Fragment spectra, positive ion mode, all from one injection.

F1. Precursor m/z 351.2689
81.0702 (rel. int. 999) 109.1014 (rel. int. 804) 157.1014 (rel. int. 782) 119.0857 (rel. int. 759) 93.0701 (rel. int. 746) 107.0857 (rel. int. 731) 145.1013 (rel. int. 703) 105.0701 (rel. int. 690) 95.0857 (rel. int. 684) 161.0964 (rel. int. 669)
Ion formula C25H35O+; adduct and structure open. Class: Prenol lipids. Retention time: 8.8 min.
Peak formulas, by exact mass: 81.0702 C6H9+; 93.0701 C7H9+; 95.0857 C7H11+; 105.0701 C8H9+; 107.0857 C8H11+; 109.1014 C8H13+; 119.0857 C9H11+; 145.1013 C11H13+; 157.1014 C12H13+ (C13H22O lost); 161.0964 C11H13O+ (C14H22 lost)

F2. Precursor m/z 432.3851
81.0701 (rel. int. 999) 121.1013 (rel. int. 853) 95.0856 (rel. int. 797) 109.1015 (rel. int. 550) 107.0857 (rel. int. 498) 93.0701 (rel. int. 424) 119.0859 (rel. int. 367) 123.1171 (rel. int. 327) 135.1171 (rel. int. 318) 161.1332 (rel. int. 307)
Ion formula C28H50NO2+; adduct and structure open. Retention time: 8.8 min.
Peak formulas, by exact mass: 81.0701 C6H9+; 93.0701 C7H9+; 95.0856 C7H11+; 107.0857 C8H11+; 109.1015 C8H13+; 119.0859 C9H11+; 123.1171 C9H15+; 135.1171 C10H15+; 161.1332 C12H17+

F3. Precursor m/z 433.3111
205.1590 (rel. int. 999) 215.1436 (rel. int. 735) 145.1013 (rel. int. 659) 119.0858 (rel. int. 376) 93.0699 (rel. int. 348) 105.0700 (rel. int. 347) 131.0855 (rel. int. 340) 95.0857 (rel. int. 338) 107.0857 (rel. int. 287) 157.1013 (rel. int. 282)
Ion formula C30H41O2+; adduct and structure open. Retention time: 8.9 min.
Peak formulas, by exact mass: 93.0699 C7H9+; 95.0857 C7H11+; 105.0700 C8H9+; 107.0857 C8H11+; 119.0858 C9H11+; 131.0855 C10H11+; 145.1013 C11H13+; 157.1013 C12H13+; 205.1590 C14H21O+; 215.1436 C15H19O+

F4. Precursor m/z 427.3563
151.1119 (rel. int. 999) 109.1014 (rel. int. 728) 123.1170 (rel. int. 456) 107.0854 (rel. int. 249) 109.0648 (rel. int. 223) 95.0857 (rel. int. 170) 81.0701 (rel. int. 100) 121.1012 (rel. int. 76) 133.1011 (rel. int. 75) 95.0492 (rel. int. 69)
Ion formula C29H47O2+; adduct and structure open. Class: Prenol lipids. Retention time: 8.9 min.
Peak formulas, by exact mass: 81.0701 C6H9+; 95.0492 C6H7O+; 95.0857 C7H11+; 107.0854 C8H11+; 109.0648 C7H9O+; 109.1014 C8H13+; 123.1170 C9H15+; 133.1011 C10H13+; 151.1119 C10H15O+

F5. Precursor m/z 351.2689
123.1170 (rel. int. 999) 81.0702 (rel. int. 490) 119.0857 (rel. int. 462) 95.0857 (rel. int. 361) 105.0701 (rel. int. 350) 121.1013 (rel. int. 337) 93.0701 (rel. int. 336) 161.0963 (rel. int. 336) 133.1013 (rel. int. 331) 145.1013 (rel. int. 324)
Ion formula C25H35O+; adduct and structure open. Class: Prenol lipids. Retention time: 8.9 min.
Peak formulas, by exact mass: 81.0702 C6H9+; 93.0701 C7H9+; 95.0857 C7H11+; 105.0701 C8H9+; 119.0857 C9H11+; 123.1170 C9H15+; 133.1013 C10H13+; 145.1013 C11H13+; 161.0963 C11H13O+ (C14H22 lost)

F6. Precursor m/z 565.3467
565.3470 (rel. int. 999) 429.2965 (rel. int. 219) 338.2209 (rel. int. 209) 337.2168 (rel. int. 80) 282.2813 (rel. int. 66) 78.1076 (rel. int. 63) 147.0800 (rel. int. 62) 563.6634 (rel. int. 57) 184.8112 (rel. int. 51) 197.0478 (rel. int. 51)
Unknown. Retention time: 9.0 min.

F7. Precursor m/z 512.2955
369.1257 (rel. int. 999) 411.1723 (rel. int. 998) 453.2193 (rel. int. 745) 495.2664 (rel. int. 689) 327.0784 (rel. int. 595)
C30H43NO4P+; most likely C30H39O4P as [M+NH4]+. No structure assigned. Retention time: 9.1 min.
Structure candidates for C30H39O4P [M+NH4]+, most likely first: bis[2,4-di(propan-2-yl)phenyl] phenyl phosphate, CC(C)c1ccc(OP(=O)(Oc2ccccc2)Oc2ccc(C(C)C)cc2C(C)C)c(C(C)C)c1 (0.21); bis[2,6-di(propan-2-yl)phenyl] phenyl phosphate, CC(C)c1cccc(C(C)C)c1OP(=O)(Oc1ccccc1)Oc1c(C(C)C)cccc1C(C)C (0.12); none of these (0.67)
Peak formulas, by exact mass: 327.0784 C18H16O4P+ (C12H27N lost); 369.1257 C21H22O4P+ (C9H21N lost); 411.1723 C24H28O4P+ (C6H15N lost); 453.2193 C27H34O4P+ (C3H9N lost); 495.2664 C30H40O4P+ (NH3 lost)

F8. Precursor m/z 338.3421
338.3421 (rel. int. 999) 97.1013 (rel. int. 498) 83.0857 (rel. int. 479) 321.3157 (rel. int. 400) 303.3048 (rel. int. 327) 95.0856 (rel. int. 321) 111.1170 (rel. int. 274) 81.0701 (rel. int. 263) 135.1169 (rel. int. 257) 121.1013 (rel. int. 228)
Ion formula C22H44NO+; adduct and structure open. Class: Fatty Acyls. May be an in-source fragment. Retention time: 9.1 min.
Peak formulas, by exact mass: 81.0701 C6H9+; 83.0857 C6H11+; 95.0856 C7H11+; 97.1013 C7H13+; 111.1170 C8H15+; 135.1169 C10H15+; 303.3048 C22H39+ (H2O + NH3 lost); 321.3157 C22H41O+ (NH3 lost); 338.3421 C22H44NO+ (precursor)

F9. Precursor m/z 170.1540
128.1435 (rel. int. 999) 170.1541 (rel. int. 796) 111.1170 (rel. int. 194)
C10H20NO+; most likely C10H19NO as [M+H]+. No structure assigned. Retention time: 9.3 min.
Peak formulas, by exact mass: 111.1170 C8H15+ (C2H5NO lost); 128.1435 C8H18N+ (C2H2O lost); 170.1541 C10H20NO+ (precursor)

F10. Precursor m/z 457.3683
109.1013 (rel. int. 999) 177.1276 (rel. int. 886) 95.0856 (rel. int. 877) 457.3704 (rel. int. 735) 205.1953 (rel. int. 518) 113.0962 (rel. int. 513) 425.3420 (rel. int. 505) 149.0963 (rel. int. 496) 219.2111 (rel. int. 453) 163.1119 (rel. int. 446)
Ion formula C30H49O3+; adduct and structure open. Retention time: 9.5 min.
Peak formulas, by exact mass: 95.0856 C7H11+; 109.1013 C8H13+; 113.0962 C7H13O+; 149.0963 C10H13O+; 163.1119 C11H15O+; 177.1276 C12H17O+; 205.1953 C15H25+; 219.2111 C16H27+; 425.3420 C29H45O2+ (CH4O lost); 457.3704 C30H49O3+ (precursor)

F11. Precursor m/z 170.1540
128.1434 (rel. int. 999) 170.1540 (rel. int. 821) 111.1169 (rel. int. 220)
C10H20NO+; most likely C10H19NO as [M+H]+. No structure assigned. Retention time: 9.6 min.
Structure candidates for C10H19NO [M+H]+, most likely first: 1-(azonan-1-yl)ethanone, CC(=O)N1CCCCCCCC1 (0.27); none of these (0.73)
Peak formulas, by exact mass: 111.1169 C8H15+ (C2H5NO lost); 128.1434 C8H18N+ (C2H2O lost); 170.1540 C10H20NO+ (precursor)

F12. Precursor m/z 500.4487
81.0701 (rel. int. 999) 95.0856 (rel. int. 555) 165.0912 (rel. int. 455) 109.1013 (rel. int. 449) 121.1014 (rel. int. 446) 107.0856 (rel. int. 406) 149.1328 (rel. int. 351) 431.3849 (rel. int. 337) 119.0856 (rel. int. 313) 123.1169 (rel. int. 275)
C33H58NO2+; most likely C33H54O2 as [M+NH4]+. No structure assigned. Class: Prenol lipids. Retention time: 9.7 min.
Peak formulas, by exact mass: 81.0701 C6H9+; 95.0856 C7H11+; 107.0856 C8H11+; 109.1013 C8H13+; 119.0856 C9H11+; 123.1169 C9H15+; 149.1328 C11H17+; 165.0912 C10H13O2+

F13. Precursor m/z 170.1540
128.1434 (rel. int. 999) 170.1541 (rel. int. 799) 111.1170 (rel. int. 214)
C10H20NO+; most likely C10H19NO as [M+H]+. No structure assigned. Retention time: 9.7 min.
Peak formulas, by exact mass: 111.1170 C8H15+ (C2H5NO lost); 128.1434 C8H18N+ (C2H2O lost); 170.1541 C10H20NO+ (precursor)

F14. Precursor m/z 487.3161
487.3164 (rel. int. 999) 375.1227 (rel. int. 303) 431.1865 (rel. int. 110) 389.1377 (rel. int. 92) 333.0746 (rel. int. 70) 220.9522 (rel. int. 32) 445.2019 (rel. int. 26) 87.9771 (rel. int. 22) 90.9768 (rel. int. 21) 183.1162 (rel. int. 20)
Unknown. Retention time: 9.7 min.

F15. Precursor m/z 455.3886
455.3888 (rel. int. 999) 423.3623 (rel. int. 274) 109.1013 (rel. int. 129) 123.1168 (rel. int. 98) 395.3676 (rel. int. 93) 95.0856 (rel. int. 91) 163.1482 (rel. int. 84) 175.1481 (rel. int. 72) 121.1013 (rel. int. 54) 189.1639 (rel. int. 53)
C31H51O2+; most likely C31H50O2 as [M+H]+. No structure assigned. Retention time: 10.0 min.
Structure candidates for C31H50O2 [M+H]+, most likely first: COC1CCC2(C)C3=CC(=O)C4(C)C5CCC(C(C)C)C5(C)CCC4(C)C3CCC2C1(C)C (0.10); COC1CCC2(C)C3CCC4C(=CCC5C(C)(C)C(=O)CCC45C)CC3(C)CCC2C1(C)C (0.10); none of these (0.80)
Peak formulas, by exact mass: 95.0856 C7H11+; 109.1013 C8H13+; 123.1168 C9H15+; 163.1482 C12H19+; 175.1481 C13H19+; 189.1639 C14H21+; 395.3676 C29H47+ (C2H4O2 lost); 423.3623 C30H47O+ (CH4O lost); 455.3888 C31H51O2+ (precursor)

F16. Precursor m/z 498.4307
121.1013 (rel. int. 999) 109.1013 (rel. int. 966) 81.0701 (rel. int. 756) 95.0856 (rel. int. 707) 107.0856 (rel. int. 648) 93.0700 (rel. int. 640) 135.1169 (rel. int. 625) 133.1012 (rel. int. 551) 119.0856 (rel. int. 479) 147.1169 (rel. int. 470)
Ion formula C33H56NO2+; adduct and structure open. Class: Prenol lipids. Retention time: 10.0 min.
Peak formulas, by exact mass: 81.0701 C6H9+; 93.0700 C7H9+; 95.0856 C7H11+; 107.0856 C8H11+; 109.1013 C8H13+; 119.0856 C9H11+; 133.1012 C10H13+; 135.1169 C10H15+; 147.1169 C11H15+

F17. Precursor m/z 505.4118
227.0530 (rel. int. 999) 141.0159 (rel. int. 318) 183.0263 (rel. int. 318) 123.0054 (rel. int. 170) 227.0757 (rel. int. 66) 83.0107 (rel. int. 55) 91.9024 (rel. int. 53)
Not annotated. Retention time: 10.2 min.

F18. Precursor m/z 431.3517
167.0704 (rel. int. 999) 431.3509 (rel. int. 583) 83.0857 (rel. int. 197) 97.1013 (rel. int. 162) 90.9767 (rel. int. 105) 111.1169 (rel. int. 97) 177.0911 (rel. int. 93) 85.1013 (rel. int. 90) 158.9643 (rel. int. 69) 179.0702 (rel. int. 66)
Tentative composition C28H47O3+. Retention time: 10.2 min.
Peak formulas, by exact mass: 83.0857 C6H11+; 85.1013 C6H13+; 97.1013 C7H13+; 111.1169 C8H15+; 167.0704 C9H11O3+; 177.0911 C11H13O2+; 179.0702 C10H11O3+; 431.3509 C28H47O3+ (precursor)

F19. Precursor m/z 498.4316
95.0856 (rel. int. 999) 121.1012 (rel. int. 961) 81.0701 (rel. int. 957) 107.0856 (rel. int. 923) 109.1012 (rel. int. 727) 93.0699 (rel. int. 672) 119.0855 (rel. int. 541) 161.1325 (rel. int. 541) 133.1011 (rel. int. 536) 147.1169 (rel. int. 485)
Ion formula C33H56NO2+; adduct and structure open. Class: Prenol lipids. Retention time: 10.2 min.
Peak formulas, by exact mass: 81.0701 C6H9+; 93.0699 C7H9+; 95.0856 C7H11+; 107.0856 C8H11+; 109.1012 C8H13+; 119.0855 C9H11+; 133.1011 C10H13+; 147.1169 C11H15+; 161.1325 C12H17+

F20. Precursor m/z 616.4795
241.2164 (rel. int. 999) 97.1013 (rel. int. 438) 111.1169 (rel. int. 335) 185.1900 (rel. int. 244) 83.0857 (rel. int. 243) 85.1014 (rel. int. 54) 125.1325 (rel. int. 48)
C34H66NO8+; most likely C34H62O8 as [M+NH4]+. No structure assigned. Retention time: 10.4 min.
Peak formulas, by exact mass: 83.0857 C6H11+; 85.1014 C6H13+; 97.1013 C7H13+; 111.1169 C8H15+; 125.1325 C9H17+; 185.1900 C12H25O+; 241.2164 C15H29O2+

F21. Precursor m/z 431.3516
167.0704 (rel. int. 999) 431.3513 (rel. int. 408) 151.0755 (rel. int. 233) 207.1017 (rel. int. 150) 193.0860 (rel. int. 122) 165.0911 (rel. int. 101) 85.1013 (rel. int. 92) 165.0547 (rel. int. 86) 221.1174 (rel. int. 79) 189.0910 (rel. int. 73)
Ion formula C28H47O3+; adduct and structure open. Class: Prenol lipids. Retention time: 10.5 min.
Peak formulas, by exact mass: 85.1013 C6H13+; 151.0755 C9H11O2+; 165.0547 C9H9O3+; 165.0911 C10H13O2+; 167.0704 C9H11O3+; 189.0910 C12H13O2+; 193.0860 C11H13O3+; 207.1017 C12H15O3+; 221.1174 C13H17O3+; 431.3513 C28H47O3+ (precursor)

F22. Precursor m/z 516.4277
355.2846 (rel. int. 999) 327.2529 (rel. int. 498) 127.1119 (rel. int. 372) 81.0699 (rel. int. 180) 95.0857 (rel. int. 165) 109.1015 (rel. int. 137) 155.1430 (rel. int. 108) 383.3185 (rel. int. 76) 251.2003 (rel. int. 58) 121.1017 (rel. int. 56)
C29H58NO6+; most likely C29H54O6 as [M+NH4]+. No structure assigned. Class: Glycerolipids. Retention time: 10.6 min.
Peak formulas, by exact mass: 81.0699 C6H9+; 95.0857 C7H11+; 109.1015 C8H13+; 127.1119 C8H15O+; 155.1430 C10H19O+; 251.2003 C16H27O2+; 327.2529 C19H35O4+ (C10H23NO2 lost); 355.2846 C21H39O4+ (C8H19NO2 lost)

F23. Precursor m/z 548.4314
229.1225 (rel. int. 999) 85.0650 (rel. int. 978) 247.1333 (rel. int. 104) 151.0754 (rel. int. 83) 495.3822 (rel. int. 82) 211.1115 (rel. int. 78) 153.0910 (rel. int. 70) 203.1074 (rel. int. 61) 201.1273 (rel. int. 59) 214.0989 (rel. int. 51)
C33H58NO5+; most likely C33H54O5 as [M+NH4]+. No structure assigned. Retention time: 10.6 min.
Peak formulas, by exact mass: 85.0650 C5H9O+; 151.0754 C9H11O2+; 153.0910 C9H13O2+; 201.1273 C14H17O+; 203.1074 C13H15O2+; 211.1115 C15H15O+; 229.1225 C15H17O2+; 247.1333 C15H19O3+; 495.3822 C33H51O3+ (2 H2O + NH3 lost)

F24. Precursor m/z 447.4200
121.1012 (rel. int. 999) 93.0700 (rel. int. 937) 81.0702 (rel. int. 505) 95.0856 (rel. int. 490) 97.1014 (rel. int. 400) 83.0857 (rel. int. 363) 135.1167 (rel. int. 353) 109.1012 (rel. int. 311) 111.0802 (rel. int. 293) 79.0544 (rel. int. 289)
Tentative composition C30H55O2+. Retention time: 10.6 min.
Peak formulas, by exact mass: 79.0544 C6H7+; 81.0702 C6H9+; 83.0857 C6H11+; 93.0700 C7H9+; 95.0856 C7H11+; 97.1014 C7H13+; 109.1012 C8H13+; 111.0802 C7H11O+; 135.1167 C10H15+

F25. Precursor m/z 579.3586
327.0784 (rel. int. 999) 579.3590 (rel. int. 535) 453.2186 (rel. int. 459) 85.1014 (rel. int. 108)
C36H52O4P+; most likely C36H51O4P as [M+H]+. No structure assigned. Class: Organic phosphoric acids and derivatives. Retention time: 10.8 min.
Structure candidates for C36H51O4P [M+H]+, most likely first: bis(4-nonylphenyl) phenyl phosphate, CCCCCCCCCc1ccc(OP(=O)(Oc2ccccc2)Oc2ccc(CCCCCCCCC)cc2)cc1 (0.05); bis(2-nonylphenyl) phenyl phosphate, CCCCCCCCCc1ccccc1OP(=O)(Oc1ccccc1)Oc1ccccc1CCCCCCCCC (0.05); none of these (0.90)
Peak formulas, by exact mass: 85.1014 C6H13+; 327.0784 C18H16O4P+; 453.2186 C27H34O4P+ (C9H18 lost); 579.3590 C36H52O4P+ (precursor)

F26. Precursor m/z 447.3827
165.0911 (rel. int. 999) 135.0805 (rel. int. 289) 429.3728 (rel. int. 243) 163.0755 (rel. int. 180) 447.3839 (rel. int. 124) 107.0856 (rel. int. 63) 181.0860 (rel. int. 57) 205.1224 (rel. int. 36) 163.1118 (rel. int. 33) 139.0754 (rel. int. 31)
Ion formula C29H51O3+; adduct and structure open. Class: Prenol lipids. Retention time: 10.9 min.
Peak formulas, by exact mass: 107.0856 C8H11+; 135.0805 C9H11O+; 163.0755 C10H11O2+; 165.0911 C10H13O2+; 181.0860 C10H13O3+; 429.3728 C29H49O2+ (H2O lost); 447.3839 C29H51O3+ (precursor)

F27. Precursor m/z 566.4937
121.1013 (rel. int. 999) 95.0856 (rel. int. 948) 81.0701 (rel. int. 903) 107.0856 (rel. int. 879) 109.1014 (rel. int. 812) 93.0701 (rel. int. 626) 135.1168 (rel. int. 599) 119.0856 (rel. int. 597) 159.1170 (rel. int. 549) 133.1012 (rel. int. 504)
Tentative composition C38H64NO2+. Retention time: 11.0 min.
Peak formulas, by exact mass: 81.0701 C6H9+; 93.0701 C7H9+; 95.0856 C7H11+; 107.0856 C8H11+; 109.1014 C8H13+; 119.0856 C9H11+; 133.1012 C10H13+; 135.1168 C10H15+; 159.1170 C12H15+

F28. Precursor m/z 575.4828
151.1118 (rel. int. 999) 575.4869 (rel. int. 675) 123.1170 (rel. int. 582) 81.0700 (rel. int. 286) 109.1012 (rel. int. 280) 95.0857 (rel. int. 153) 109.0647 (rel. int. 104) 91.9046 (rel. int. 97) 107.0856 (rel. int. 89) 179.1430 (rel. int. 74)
Unassigned. Retention time: 11.1 min.

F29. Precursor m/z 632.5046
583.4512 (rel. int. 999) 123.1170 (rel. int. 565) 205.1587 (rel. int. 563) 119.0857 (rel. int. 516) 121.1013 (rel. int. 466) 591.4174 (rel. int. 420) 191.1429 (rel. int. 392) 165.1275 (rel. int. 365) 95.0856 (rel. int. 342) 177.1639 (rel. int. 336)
C42H66NO3+; most likely C42H62O3 as [M+NH4]+. No structure assigned. Class: Prenol lipids. Retention time: 11.4 min.
Peak formulas, by exact mass: 95.0856 C7H11+; 119.0857 C9H11+; 123.1170 C9H15+; 165.1275 C11H17O+; 177.1639 C13H21+; 191.1429 C13H19O+; 205.1587 C14H21O+; 583.4512 C41H59O2+ (CH7NO lost)

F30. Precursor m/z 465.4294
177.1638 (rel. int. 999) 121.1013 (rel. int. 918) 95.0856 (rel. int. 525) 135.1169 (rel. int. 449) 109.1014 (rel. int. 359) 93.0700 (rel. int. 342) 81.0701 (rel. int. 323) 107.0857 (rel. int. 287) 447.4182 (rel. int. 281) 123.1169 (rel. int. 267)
Tentative composition C30H57O3+. Retention time: 11.4 min.
Peak formulas, by exact mass: 81.0701 C6H9+; 93.0700 C7H9+; 95.0856 C7H11+; 107.0857 C8H11+; 109.1014 C8H13+; 123.1169 C9H15+; 135.1169 C10H15+; 177.1638 C13H21+; 447.4182 C30H55O2+ (H2O lost)

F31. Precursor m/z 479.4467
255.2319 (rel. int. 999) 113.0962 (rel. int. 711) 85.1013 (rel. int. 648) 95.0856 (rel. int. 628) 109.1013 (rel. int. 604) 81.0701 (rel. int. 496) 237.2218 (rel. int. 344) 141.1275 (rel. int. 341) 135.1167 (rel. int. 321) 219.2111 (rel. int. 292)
Tentative composition C31H59O3+. Retention time: 11.4 min.
Peak formulas, by exact mass: 81.0701 C6H9+; 85.1013 C6H13+; 95.0856 C7H11+; 109.1013 C8H13+; 113.0962 C7H13O+; 135.1167 C10H15+; 141.1275 C9H17O+; 219.2111 C16H27+; 237.2218 C16H29O+; 255.2319 C16H31O2+

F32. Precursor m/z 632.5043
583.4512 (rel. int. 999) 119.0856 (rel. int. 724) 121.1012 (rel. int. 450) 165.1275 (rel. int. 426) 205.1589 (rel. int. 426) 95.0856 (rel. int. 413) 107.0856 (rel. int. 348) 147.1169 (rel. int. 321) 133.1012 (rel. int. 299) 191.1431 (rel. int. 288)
C42H66NO3+; most likely C42H62O3 as [M+NH4]+. No structure assigned. Class: Prenol lipids. Retention time: 11.5 min.
Peak formulas, by exact mass: 95.0856 C7H11+; 107.0856 C8H11+; 119.0856 C9H11+; 133.1012 C10H13+; 147.1169 C11H15+; 165.1275 C11H17O+; 191.1431 C13H19O+; 205.1589 C14H21O+; 583.4512 C41H59O2+ (CH7NO lost)

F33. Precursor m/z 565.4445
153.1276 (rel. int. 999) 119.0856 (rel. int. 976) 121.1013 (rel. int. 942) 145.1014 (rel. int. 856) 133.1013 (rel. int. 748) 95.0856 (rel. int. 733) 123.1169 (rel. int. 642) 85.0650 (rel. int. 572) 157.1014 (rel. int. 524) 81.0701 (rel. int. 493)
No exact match. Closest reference: 2alpha,3beta,12alpha,21,24(R),25-Hexahydroxylanost-8-ene, CC(C)(O)C(O)CCC(CO)C1CCC2(C)C3=C(CC(O)C12C)C1(C)CC(O)C(O)C(C)(C)C1CC3 ([M+H]+ 509.3837), shifted by +56.0626 (+C4H8). Ion C34H61O6+, neutral C34H60O6. The link is tentative. Retention time: 11.6 min.
Peak formulas, by exact mass: 81.0701 C6H9+; 85.0650 C5H9O+; 95.0856 C7H11+; 119.0856 C9H11+; 123.1169 C9H15+; 133.1013 C10H13+; 145.1014 C11H13+; 157.1014 C12H13+

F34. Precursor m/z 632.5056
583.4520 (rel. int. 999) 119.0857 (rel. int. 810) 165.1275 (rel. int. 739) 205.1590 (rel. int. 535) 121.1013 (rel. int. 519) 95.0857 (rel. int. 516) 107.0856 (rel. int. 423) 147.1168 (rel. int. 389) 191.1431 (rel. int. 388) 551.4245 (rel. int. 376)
C42H66NO3+; most likely C42H62O3 as [M+NH4]+. No structure assigned. Class: Prenol lipids. Retention time: 11.6 min.
Peak formulas, by exact mass: 95.0857 C7H11+; 107.0856 C8H11+; 119.0857 C9H11+; 147.1168 C11H15+; 165.1275 C11H17O+; 191.1431 C13H19O+; 205.1590 C14H21O+; 551.4245 C40H55O+ (C2H11NO2 lost); 583.4520 C41H59O2+ (CH7NO lost)

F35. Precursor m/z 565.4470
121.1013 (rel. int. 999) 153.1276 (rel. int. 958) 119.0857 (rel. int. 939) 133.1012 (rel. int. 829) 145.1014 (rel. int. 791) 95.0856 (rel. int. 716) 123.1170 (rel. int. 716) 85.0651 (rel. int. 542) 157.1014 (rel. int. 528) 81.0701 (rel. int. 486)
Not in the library, but it fragments like 2alpha,3beta,12alpha,21,24(R),25-Hexahydroxylanost-8-ene (CC(C)(O)C(O)CCC(CO)C1CCC2(C)C3=C(CC(O)C12C)C1(C)CC(O)C(O)C(C)(C)C1CC3) offset by +56.0626 = +C4H8. Ion C34H61O6+, neutral C34H60O6. Treat the relationship as a lead only. Retention time: 11.6 min.
Peak formulas, by exact mass: 81.0701 C6H9+; 85.0651 C5H9O+; 95.0856 C7H11+; 119.0857 C9H11+; 123.1170 C9H15+; 133.1012 C10H13+; 145.1014 C11H13+; 157.1014 C12H13+

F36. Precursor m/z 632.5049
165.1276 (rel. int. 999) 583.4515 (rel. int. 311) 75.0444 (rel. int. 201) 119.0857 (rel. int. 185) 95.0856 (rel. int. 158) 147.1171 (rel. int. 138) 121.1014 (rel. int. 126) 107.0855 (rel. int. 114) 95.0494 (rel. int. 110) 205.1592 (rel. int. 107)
C42H66NO3+; most likely C42H62O3 as [M+NH4]+. No structure assigned. Class: Prenol lipids. Retention time: 11.7 min.
Peak formulas, by exact mass: 75.0444 C3H7O2+; 95.0494 C6H7O+; 95.0856 C7H11+; 107.0855 C8H11+; 119.0857 C9H11+; 147.1171 C11H15+; 165.1276 C11H17O+; 205.1592 C14H21O+; 583.4515 C41H59O2+ (CH7NO lost)

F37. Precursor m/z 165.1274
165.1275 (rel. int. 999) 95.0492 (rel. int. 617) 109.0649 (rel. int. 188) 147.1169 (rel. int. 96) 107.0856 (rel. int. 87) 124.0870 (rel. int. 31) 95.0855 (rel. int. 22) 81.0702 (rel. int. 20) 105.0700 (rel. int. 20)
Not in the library, but it fragments like Cashmeran (CC1C(C)(C)C2=C(C(=O)CCC2)C1(C)C) offset by -42.0470 = -C3H6. Formula C11H16O, [M+H]+. Treat the relationship as a lead only. Possibly an in-source product of F36. Retention time: 11.7 min.
Peak formulas, by exact mass: 81.0702 C6H9+ (C5H8O lost); 95.0492 C6H7O+ (C5H10 lost); 95.0855 C7H11+ (C4H6O lost); 105.0700 C8H9+ (C3H8O lost); 107.0856 C8H11+ (C3H6O lost); 109.0649 C7H9O+ (C4H8 lost); 147.1169 C11H15+ (H2O lost); 165.1275 C11H17O+ (precursor)

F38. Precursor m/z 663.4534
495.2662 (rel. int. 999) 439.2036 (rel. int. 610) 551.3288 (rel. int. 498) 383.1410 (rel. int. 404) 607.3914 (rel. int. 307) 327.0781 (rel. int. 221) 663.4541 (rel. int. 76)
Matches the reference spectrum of Tris(2,4-di-tert-butylphenyl)phosphate. Formula C42H63O4P, ion [M+H]+, structure CC(C)(C)c1ccc(OP(=O)(Oc2ccc(C(C)(C)C)cc2C(C)(C)C)Oc2ccc(C(C)(C)C)cc2C(C)(C)C)c(C(C)(C)C)c1. Compound class: Organic acids and derivatives / Organic phosphoric acids and derivatives. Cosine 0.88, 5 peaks. Retention time: 11.8 min.
Peak formulas, by exact mass: 383.1410 C22H24O4P+; 439.2036 C26H32O4P+; 495.2662 C30H40O4P+ (C12H24 lost); 551.3288 C34H48O4P+ (C8H16 lost); 607.3914 C38H56O4P+ (C4H8 lost); 663.4541 C42H64O4P+ (precursor)

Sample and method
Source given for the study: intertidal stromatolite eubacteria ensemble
Mass spectrometer: Q Exactive
Preparation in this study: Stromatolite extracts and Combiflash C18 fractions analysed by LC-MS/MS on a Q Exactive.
Setting: intertidal pool
Data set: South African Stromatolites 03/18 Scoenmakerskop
